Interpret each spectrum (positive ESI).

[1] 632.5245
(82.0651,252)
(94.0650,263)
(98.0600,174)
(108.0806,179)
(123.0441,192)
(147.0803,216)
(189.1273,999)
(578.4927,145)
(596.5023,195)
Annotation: Assigned ions: 189.1273 C13H17O+, 94.0650 C6H8N+. Tentative composition C39H70NO5+.

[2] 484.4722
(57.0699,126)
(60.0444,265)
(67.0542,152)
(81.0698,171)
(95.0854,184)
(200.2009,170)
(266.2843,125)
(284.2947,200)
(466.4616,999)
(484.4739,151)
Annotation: Fragments: 466.4616 C30H60NO2+, 284.2947 C18H38NO+, 200.2009 C12H26NO+, 95.0854 C7H11+, 81.0698 C6H9+, 60.0444 C2H6NO+. Composition C30H62NO3+; not identified further.

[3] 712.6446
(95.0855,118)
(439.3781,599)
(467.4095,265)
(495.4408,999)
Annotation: Fragment formulas: 495.4408 C31H59O4+, 467.4095 C29H55O4+, 439.3781 C27H51O4+. Tentative composition C43H86NO6+.

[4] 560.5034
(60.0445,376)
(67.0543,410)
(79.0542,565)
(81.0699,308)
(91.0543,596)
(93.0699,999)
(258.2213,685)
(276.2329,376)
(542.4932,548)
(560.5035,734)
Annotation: Composition C36H66NO3+; not identified further.

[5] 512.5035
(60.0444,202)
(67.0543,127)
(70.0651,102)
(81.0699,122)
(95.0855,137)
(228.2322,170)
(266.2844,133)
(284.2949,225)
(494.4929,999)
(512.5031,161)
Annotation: Fragments: 494.4929 C32H64NO2+, 284.2949 C18H38NO+. C32H65NO3, [M+H]+: Cer 32:0;O2 or an isomer (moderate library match).

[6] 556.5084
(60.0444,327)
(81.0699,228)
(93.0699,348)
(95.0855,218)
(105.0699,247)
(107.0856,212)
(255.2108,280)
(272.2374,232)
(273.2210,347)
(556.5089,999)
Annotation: Tentative composition C37H66NO2+.

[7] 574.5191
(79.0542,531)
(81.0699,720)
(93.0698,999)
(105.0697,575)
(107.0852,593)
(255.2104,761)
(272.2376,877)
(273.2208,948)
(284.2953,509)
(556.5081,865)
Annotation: Composition C37H68NO3+; not identified further.

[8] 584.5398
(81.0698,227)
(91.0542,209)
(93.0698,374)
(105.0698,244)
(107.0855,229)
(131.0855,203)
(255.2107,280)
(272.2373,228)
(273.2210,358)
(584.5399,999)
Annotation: Peaks explained: 273.2210 C19H29O+, 255.2107 C19H27+, 93.0698 C7H9+. Tentative composition C39H70NO2+.

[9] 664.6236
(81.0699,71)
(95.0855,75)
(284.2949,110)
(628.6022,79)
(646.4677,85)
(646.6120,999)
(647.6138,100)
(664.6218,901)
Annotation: Composition C42H82NO4+; not identified further. Likely class: Sphingolipids.

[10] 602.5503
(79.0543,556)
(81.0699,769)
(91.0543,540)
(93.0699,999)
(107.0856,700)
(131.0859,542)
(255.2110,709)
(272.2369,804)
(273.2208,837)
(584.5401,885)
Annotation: Tentative composition C39H72NO3+.

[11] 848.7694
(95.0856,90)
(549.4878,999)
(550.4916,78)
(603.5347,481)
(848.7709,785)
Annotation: Main product ions: 603.5347 C39H71O4+, 549.4878 C35H65O4+. Likely formula C53H98O6 ([M+NH4]+, ion C53H102NO6+). Likely class: Glycerolipids.

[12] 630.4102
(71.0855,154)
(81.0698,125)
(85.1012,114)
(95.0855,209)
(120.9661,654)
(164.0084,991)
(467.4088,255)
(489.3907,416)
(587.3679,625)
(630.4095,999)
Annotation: Fragment formulas: 587.3679 C29H57NaO8P+, 164.0084 C2H8NNaO4P+. Likely formula C31H62NO8P ([M+Na]+, ion C31H62NNaO8P+).

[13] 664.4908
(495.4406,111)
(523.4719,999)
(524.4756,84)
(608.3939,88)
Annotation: Composition C35H71NO8P+; not identified further. Likely class: Glycerophospholipids.

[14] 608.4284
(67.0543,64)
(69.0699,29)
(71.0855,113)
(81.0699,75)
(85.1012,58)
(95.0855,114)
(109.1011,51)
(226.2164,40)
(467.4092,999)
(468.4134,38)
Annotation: Peaks explained: 467.4092 C29H55O4+, 95.0855 C7H11+, 81.0699 C6H9+, 71.0855 C5H11+. Fragments are those of a phosphatidylethanolamine. Mass fits PE 26:0, C31H62NO8P, as [M+H]+. Only the total of carbons and double bonds is known.

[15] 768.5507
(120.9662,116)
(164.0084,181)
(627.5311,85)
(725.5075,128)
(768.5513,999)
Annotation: [M+Na]+ of PE 36:1, C41H80NO8P.
